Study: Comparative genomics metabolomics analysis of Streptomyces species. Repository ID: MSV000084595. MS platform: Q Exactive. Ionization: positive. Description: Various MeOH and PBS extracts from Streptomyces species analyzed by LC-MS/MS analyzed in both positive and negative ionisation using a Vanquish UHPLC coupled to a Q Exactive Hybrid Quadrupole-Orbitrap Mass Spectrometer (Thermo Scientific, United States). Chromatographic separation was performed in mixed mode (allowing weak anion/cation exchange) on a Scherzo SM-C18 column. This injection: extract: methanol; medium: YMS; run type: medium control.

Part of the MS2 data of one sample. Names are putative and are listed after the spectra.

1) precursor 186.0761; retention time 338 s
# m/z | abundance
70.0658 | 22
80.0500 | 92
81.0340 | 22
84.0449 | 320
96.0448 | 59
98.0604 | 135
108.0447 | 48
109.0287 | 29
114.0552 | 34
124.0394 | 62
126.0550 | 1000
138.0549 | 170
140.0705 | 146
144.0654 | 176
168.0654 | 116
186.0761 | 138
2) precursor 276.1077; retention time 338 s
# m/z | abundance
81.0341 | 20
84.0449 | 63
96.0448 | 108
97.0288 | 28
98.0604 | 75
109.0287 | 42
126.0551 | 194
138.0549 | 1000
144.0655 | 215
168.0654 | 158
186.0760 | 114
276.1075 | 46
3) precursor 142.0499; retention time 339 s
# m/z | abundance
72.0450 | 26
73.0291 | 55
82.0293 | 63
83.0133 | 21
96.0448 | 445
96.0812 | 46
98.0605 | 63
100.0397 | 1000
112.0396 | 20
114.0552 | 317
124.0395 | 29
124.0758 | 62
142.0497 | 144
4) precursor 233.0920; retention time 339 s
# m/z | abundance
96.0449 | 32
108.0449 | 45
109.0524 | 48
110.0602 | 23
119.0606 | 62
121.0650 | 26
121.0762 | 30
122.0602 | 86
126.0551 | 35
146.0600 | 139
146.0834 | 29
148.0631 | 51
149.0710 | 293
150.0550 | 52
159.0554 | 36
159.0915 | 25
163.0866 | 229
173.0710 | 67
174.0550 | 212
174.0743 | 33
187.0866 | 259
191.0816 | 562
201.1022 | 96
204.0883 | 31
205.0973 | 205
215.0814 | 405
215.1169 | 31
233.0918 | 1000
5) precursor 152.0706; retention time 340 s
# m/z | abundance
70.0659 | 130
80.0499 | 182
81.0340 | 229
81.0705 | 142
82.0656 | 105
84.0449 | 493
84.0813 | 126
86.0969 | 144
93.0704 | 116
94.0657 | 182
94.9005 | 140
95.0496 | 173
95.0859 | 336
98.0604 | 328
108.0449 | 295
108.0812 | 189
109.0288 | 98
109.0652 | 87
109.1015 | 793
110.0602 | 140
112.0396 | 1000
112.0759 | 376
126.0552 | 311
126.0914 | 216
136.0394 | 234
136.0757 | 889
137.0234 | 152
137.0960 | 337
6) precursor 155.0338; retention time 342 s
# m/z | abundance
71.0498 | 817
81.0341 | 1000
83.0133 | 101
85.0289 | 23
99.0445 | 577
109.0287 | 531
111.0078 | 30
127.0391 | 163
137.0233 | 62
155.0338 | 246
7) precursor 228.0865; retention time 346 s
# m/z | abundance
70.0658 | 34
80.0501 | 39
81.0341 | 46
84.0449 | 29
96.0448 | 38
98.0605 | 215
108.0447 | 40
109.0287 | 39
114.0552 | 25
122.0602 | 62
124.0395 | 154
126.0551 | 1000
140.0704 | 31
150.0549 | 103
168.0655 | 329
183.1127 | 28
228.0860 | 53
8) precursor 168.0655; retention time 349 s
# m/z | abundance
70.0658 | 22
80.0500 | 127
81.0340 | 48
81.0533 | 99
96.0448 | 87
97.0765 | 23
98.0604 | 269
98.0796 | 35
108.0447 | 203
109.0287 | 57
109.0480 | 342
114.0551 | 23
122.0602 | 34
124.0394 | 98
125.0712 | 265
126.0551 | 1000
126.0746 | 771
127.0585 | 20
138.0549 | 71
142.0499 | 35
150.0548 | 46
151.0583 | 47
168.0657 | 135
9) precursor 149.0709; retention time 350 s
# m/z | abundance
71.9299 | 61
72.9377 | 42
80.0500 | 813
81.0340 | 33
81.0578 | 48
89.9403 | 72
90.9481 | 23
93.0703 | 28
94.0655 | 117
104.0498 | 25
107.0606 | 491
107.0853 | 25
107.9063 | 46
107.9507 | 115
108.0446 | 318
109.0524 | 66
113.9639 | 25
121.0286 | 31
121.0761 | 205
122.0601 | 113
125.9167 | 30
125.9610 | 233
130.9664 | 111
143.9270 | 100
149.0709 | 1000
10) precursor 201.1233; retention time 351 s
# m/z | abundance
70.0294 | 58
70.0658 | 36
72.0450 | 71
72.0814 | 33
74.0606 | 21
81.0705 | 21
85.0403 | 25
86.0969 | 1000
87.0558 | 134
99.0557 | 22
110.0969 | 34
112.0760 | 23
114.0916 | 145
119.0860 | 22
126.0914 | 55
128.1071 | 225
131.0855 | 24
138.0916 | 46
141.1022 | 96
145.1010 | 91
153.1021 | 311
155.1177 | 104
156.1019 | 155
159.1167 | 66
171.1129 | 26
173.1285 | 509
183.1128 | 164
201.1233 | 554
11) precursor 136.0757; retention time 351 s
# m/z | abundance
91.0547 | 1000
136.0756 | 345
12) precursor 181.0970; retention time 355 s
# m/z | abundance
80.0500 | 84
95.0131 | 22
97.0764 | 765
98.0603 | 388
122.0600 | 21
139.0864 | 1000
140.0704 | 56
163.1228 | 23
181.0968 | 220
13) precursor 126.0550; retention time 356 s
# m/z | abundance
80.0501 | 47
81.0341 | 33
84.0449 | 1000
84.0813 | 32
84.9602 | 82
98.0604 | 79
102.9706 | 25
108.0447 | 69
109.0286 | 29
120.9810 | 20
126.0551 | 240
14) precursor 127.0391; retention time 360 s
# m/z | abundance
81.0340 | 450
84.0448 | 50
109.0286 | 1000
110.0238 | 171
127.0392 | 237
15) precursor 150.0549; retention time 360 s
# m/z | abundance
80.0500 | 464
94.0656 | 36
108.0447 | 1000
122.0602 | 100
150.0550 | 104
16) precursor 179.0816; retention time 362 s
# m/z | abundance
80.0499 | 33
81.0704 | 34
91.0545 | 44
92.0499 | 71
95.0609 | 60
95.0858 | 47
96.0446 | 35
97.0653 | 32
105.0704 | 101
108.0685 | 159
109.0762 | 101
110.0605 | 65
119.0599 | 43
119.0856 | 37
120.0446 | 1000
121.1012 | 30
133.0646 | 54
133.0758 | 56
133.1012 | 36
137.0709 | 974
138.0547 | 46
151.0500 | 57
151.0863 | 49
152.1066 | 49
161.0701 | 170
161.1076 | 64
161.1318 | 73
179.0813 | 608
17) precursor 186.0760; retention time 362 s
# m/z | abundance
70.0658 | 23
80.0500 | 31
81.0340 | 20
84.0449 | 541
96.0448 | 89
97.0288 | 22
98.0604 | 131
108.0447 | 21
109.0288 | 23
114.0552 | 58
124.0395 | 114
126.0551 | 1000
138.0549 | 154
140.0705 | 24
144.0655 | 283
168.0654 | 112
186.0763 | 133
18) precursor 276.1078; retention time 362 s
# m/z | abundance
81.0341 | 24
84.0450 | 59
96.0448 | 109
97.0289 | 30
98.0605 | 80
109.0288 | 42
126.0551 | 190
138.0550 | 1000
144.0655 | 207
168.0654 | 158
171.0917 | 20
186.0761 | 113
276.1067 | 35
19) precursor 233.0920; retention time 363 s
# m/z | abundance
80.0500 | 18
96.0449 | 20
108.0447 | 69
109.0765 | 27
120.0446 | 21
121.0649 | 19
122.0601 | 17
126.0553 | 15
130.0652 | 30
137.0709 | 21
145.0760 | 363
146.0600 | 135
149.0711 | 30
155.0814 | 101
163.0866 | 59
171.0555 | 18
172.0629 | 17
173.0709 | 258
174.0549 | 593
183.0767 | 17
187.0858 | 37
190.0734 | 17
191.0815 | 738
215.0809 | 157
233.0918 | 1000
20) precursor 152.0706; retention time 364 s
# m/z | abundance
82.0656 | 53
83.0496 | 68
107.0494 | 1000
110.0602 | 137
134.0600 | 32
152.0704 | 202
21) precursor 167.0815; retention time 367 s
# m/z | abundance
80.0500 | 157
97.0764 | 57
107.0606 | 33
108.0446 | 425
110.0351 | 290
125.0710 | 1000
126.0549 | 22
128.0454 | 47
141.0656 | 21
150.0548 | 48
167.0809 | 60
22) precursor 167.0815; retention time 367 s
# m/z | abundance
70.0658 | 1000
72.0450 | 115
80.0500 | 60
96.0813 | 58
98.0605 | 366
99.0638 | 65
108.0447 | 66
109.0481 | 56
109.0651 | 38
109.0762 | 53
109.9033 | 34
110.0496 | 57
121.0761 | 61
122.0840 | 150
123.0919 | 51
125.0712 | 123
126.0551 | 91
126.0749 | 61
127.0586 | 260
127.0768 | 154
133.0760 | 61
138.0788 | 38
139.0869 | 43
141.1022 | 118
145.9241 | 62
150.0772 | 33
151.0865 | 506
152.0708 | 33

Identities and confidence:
1 (186.0761): Ion formula C8H12NO4+; adduct and structure open.
Peaks: 80.0500 = C5H6N+; 84.0449 = C4H6NO+; 96.0448 = C5H6NO+ (loss of C3H6O3); 98.0604 = C5H8NO+ (loss of C3H4O3); 108.0447 = C6H6NO+ (loss of C2H6O3); 124.0394 = C6H6NO2+ (loss of C2H6O2); 126.0550 = C6H8NO2+ (loss of C2H4O2); 138.0549 = C7H8NO2+ (loss of CH4O2); 140.0705 = C7H10NO2+ (loss of CH2O2); 144.0654 = C6H10NO3+ (loss of C2H2O); 168.0654 = C8H10NO3+ (loss of H2O); 186.0761 = C8H12NO4+ precursor
2 (276.1077): Ion formula C11H18NO7+; adduct and structure open. Estimated probability 1.00.
Peaks: 84.0449 = C4H6NO+; 96.0448 = C5H6NO+; 98.0604 = C5H8NO+; 109.0287 = C6H5O2+; 126.0551 = C6H8NO2+; 138.0549 = C7H8NO2+; 144.0655 = C6H10NO3+; 168.0654 = C8H10NO3+; 186.0760 = C8H12NO4+ (loss of C3H6O3); 276.1075 = C11H18NO7+ precursor
3 (142.0499): Ion formula C6H8NO3+; adduct and structure open.
Peaks: 73.0291 = C3H5O2+ (loss of C3H3NO); 82.0293 = C4H4NO+ (loss of C2H4O2); 96.0448 = C5H6NO+ (loss of CH2O2); 98.0605 = C5H8NO+ (loss of CO2); 100.0397 = C4H6NO2+ (loss of C2H2O); 114.0552 = C5H8NO2+ (loss of CO); 142.0497 = C6H8NO3+ precursor
4 (233.0920): Ion C12H13N2O3+, likely [M+H]+ of C12H12N2O3; structure open.
Peaks: 96.0449 = C5H6NO+; 108.0449 = C6H6NO+; 110.0602 = C6H8NO+; 119.0606 = C7H7N2+; 121.0650 = C8H9O+; 121.0762 = C7H9N2+; 122.0602 = C7H8NO+; 126.0551 = C6H8NO2+; 146.0600 = C9H8NO+ (loss of C3H5NO2); 149.0710 = C8H9N2O+ (loss of C4H4O2); 150.0550 = C8H8NO2+ (loss of C4H5NO); 159.0554 = C9H7N2O+ (loss of C3H6O2); 159.0915 = C10H11N2+ (loss of C2H2O3); 163.0866 = C9H11N2O+ (loss of C3H2O2); 173.0710 = C10H9N2O+ (loss of C2H4O2); 174.0550 = C10H8NO2+ (loss of C2H5NO); 187.0866 = C11H11N2O+ (loss of CH2O2); 191.0816 = C10H11N2O2+ (loss of C2H2O); 205.0973 = C11H13N2O2+ (loss of CO); 215.0814 = C12H11N2O2+ (loss of H2O); 233.0918 = C12H13N2O3+ precursor
5 (152.0706): Ion formula C8H10NO2+; adduct and structure open. Estimated probability 0.99.
Peaks: 70.0659 = C4H8N+ (loss of C4H2O2); 80.0499 = C5H6N+ (loss of C3H4O2); 81.0340 = C5H5O+ (loss of C3H5NO); 81.0705 = C6H9+ (loss of C2HNO2); 82.0656 = C5H8N+ (loss of C3H2O2); 84.0449 = C4H6NO+ (loss of C4H4O); 93.0704 = C7H9+ (loss of CHNO2); 94.0657 = C6H8N+ (loss of C2H2O2); 95.0496 = C6H7O+ (loss of C2H3NO); 98.0604 = C5H8NO+ (loss of C3H2O); 108.0449 = C6H6NO+ (loss of C2H4O); 108.0812 = C7H10N+ (loss of CO2); 109.0288 = C6H5O2+ (loss of C2H5N); 109.0652 = C7H9O+ (loss of HNCO); 110.0602 = C6H8NO+ (loss of C2H2O); 112.0396 = C5H6NO2+ (loss of C3H4); 126.0552 = C6H8NO2+ (loss of C2H2); 136.0394 = C7H6NO2+ (loss of CH4)
6 (155.0338): Neutral formula C7H6O4 ([M+H]+); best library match patulin, SMILES O=C1C=C2C(=CCOC2O)O1.
Peaks: 71.0498 = C4H7O+ (loss of C3O3); 81.0341 = C5H5O+ (loss of C2H2O3); 83.0133 = C4H3O2+ (loss of C3H4O2); 85.0289 = C4H5O2+ (loss of C3H2O2); 99.0445 = C5H7O2+ (loss of C2O2); 109.0287 = C6H5O2+ (loss of CH2O2); 111.0078 = C5H3O3+ (loss of C2H4O); 127.0391 = C6H7O3+ (loss of CO); 137.0233 = C7H5O3+ (loss of H2O); 155.0338 = C7H7O4+ precursor
7 (228.0865): Ion formula C10H14NO5+; adduct and structure open.
Peaks: 81.0341 = C5H5O+; 98.0605 = C5H8NO+; 122.0602 = C7H8NO+; 124.0395 = C6H6NO2+; 126.0551 = C6H8NO2+; 150.0549 = C8H8NO2+ (loss of C2H6O3); 168.0655 = C8H10NO3+ (loss of C2H4O2); 228.0860 = C10H14NO5+ precursor
8 (168.0655): Ion C8H10NO3+, likely [M+H]+ of C8H9NO3; structure open. Estimated probability 0.95.
Peaks: 80.0500 = C5H6N+ (loss of C3H4O3); 81.0340 = C5H5O+ (loss of C3H5NO2); 96.0448 = C5H6NO+ (loss of C3H4O2); 98.0604 = C5H8NO+ (loss of C3H2O2); 108.0447 = C6H6NO+ (loss of C2H4O2); 109.0287 = C6H5O2+ (loss of C2H5NO); 124.0394 = C6H6NO2+ (loss of C2H4O); 126.0551 = C6H8NO2+ (loss of C2H2O); 138.0549 = C7H8NO2+ (loss of CH2O); 150.0548 = C8H8NO2+ (loss of H2O); 168.0657 = C8H10NO3+ precursor
9 (149.0709): Ion formula C8H9N2O+; adduct and structure open.
Peaks: 80.0500 = C5H6N+ (loss of C3H3NO); 81.0340 = C5H5O+ (loss of C3H4N2); 94.0655 = C6H8N+ (loss of C2HNO); 107.0606 = C6H7N2+ (loss of C2H2O); 108.0446 = C6H6NO+ (loss of C2H3N); 121.0761 = C7H9N2+ (loss of CO); 122.0601 = C7H8NO+ (loss of HCN); 149.0709 = C8H9N2O+ precursor
10 (201.1233): Ion C9H17N2O3+, likely [M+H]+ of C9H16N2O3; structure open.
Chance of each structure for C9H16N2O3 [M+H]+: CC(C)CC1N=C(O)C(CO)N=C1O: 30%; Cyclo-(Ile-Ser), CCC(C)C1NC(=O)C(CO)NC1=O: 26%; not listed: 44%
Peaks: 70.0294 = C3H4NO+; 72.0450 = C3H6NO+; 86.0969 = C5H12N+; 87.0558 = C3H7N2O+; 114.0916 = C6H12NO+ (loss of C3H5NO2); 126.0914 = C7H12NO+ (loss of C2H5NO2); 128.1071 = C7H14NO+ (loss of C2H3NO2); 138.0916 = C8H12NO+ (loss of CH5NO2); 141.1022 = C7H13N2O+ (loss of C2H4O2); 153.1021 = C8H13N2O+ (loss of CH4O2); 155.1177 = C8H15N2O+ (loss of CH2O2); 156.1019 = C8H14NO2+ (loss of CH3NO); 173.1285 = C8H17N2O2+ (loss of CO); 183.1128 = C9H15N2O2+ (loss of H2O); 201.1233 = C9H17N2O3+ precursor
11 (136.0757): Ion formula C8H10NO+; adduct and structure open. Estimated probability 1.00.
Peaks: 91.0547 = C7H7+ (loss of CH3NO); 136.0756 = C8H10NO+ precursor
12 (181.0970): Ion formula C9H13N2O2+; adduct and structure open.
Peaks: 80.0500 = C5H6N+; 97.0764 = C5H9N2+ (loss of C4H4O2); 98.0603 = C5H8NO+ (loss of C4H5NO); 139.0864 = C7H11N2O+ (loss of C2H2O); 140.0704 = C7H10NO2+ (loss of C2H3N); 181.0968 = C9H13N2O2+ precursor
13 (126.0550): Ion C6H8NO2+, likely [M+H]+ of C6H7NO2; structure open.
Chance of each structure for C6H7NO2 [M+H]+: 1-(3-hydroxy-1H-pyrrol-2-yl)ethanone, CC(=O)c1[nH]ccc1O: 4%; CC(=O)c1cc[nH]c1O (in silico): 4%; 1-(5-hydroxy-1H-pyrrol-2-yl)ethanone, CC(=O)c1ccc(O)[nH]1: 4%; not listed: 88%
Peaks: 80.0501 = C5H6N+ (loss of CH2O2); 84.0449 = C4H6NO+ (loss of C2H2O); 98.0604 = C5H8NO+ (loss of CO); 108.0447 = C6H6NO+ (loss of H2O); 126.0551 = C6H8NO2+ precursor
14 (127.0391): Ion formula C6H7O3+; adduct and structure open. Estimated probability 1.00.
Peaks: 81.0340 = C5H5O+ (loss of CH2O2); 109.0286 = C6H5O2+ (loss of H2O); 127.0392 = C6H7O3+ precursor
15 (150.0549): Ion formula C8H8NO2+; adduct and structure open. Estimated probability 1.00.
Peaks: 80.0500 = C5H6N+ (loss of C3H2O2); 108.0447 = C6H6NO+ (loss of C2H2O); 122.0602 = C7H8NO+ (loss of CO); 150.0550 = C8H8NO2+ precursor
16 (179.0816): Ion formula C9H11N2O2+; adduct and structure open.
Peaks: 91.0545 = C7H7+ (loss of C2H4N2O2); 92.0499 = C6H6N+ (loss of C3H5NO2); 95.0609 = C5H7N2+ (loss of C4H4O2); 95.0858 = C7H11+ (loss of C2N2O2); 105.0704 = C8H9+ (loss of CH2N2O2); 108.0685 = C6H8N2+•; 109.0762 = C6H9N2+ (loss of C3H2O2); 110.0605 = C6H8NO+ (loss of C3H3NO); 119.0599 = C7H7N2+ (loss of C2H4O2); 120.0446 = C7H6NO+ (loss of C2H5NO); 133.0758 = C8H9N2+ (loss of CH2O2); 137.0709 = C7H9N2O+ (loss of C2H2O); 138.0547 = C7H8NO2+ (loss of C2H3N); 151.0500 = C7H7N2O2+ (loss of C2H4); 151.0863 = C8H11N2O+ (loss of CO); 179.0813 = C9H11N2O2+ precursor
17 (186.0760): Ion formula C8H12NO4+; adduct and structure open. Estimated probability 1.00.
Peaks: 84.0449 = C4H6NO+; 96.0448 = C5H6NO+ (loss of C3H6O3); 98.0604 = C5H8NO+ (loss of C3H4O3); 114.0552 = C5H8NO2+ (loss of C3H4O2); 124.0395 = C6H6NO2+ (loss of C2H6O2); 126.0551 = C6H8NO2+ (loss of C2H4O2); 138.0549 = C7H8NO2+ (loss of CH4O2); 144.0655 = C6H10NO3+ (loss of C2H2O); 168.0654 = C8H10NO3+ (loss of H2O); 186.0763 = C8H12NO4+ precursor
18 (276.1078): Ion formula C11H18NO7+; adduct and structure open. Likely class: Organooxygen compounds.
Peaks: 84.0450 = C4H6NO+; 96.0448 = C5H6NO+; 98.0605 = C5H8NO+; 109.0288 = C6H5O2+; 126.0551 = C6H8NO2+; 138.0550 = C7H8NO2+; 144.0655 = C6H10NO3+; 168.0654 = C8H10NO3+; 186.0761 = C8H12NO4+ (loss of C3H6O3); 276.1067 = C11H18NO7+ precursor
19 (233.0920): Ion C12H13N2O3+, likely [M+H]+ of C12H12N2O3; structure open.
Peaks: 108.0447 = C6H6NO+; 130.0652 = C9H8N+; 145.0760 = C9H9N2+ (loss of C3H4O3); 146.0600 = C9H8NO+ (loss of C3H5NO2); 149.0711 = C8H9N2O+ (loss of C4H4O2); 163.0866 = C9H11N2O+ (loss of C3H2O2); 173.0709 = C10H9N2O+ (loss of C2H4O2); 174.0549 = C10H8NO2+ (loss of C2H5NO); 191.0815 = C10H11N2O2+ (loss of C2H2O); 215.0809 = C12H11N2O2+ (loss of H2O); 233.0918 = C12H13N2O3+ precursor
20 (152.0706): Ion formula C8H10NO2+; adduct and structure open.
Peaks: 82.0656 = C5H8N+ (loss of C3H2O2); 83.0496 = C5H7O+ (loss of C3H3NO); 107.0494 = C7H7O+ (loss of CH3NO); 110.0602 = C6H8NO+ (loss of C2H2O); 152.0704 = C8H10NO2+ precursor
21 (167.0815): Ion formula C8H11N2O2+; adduct and structure open.
Peaks: 80.0500 = C5H6N+ (loss of C3H5NO2); 97.0764 = C5H9N2+ (loss of C3H2O2); 108.0446 = C6H6NO+ (loss of C2H5NO); 125.0710 = C6H9N2O+ (loss of C2H2O); 150.0548 = C8H8NO2+ (loss of NH3); 167.0809 = C8H11N2O2+ precursor
22 (167.0815): Ion formula C8H11N2O2+; adduct and structure open.
Peaks: 70.0658 = C4H8N+ (loss of C4H3NO2); 72.0450 = C3H6NO+ (loss of C5H5NO); 80.0500 = C5H6N+ (loss of C3H5NO2); 96.0813 = C6H10N+ (loss of C2HNO2); 98.0605 = C5H8NO+ (loss of C3H3NO); 108.0447 = C6H6NO+ (loss of C2H5NO); 109.0762 = C6H9N2+ (loss of C2H2O2); 121.0761 = C7H9N2+ (loss of CH2O2); 122.0840 = C7H10N2+•; 123.0919 = C7H11N2+ (loss of CO2); 125.0712 = C6H9N2O+ (loss of C2H2O); 126.0551 = C6H8NO2+ (loss of C2H3N); 139.0869 = C7H11N2O+ (loss of CO)
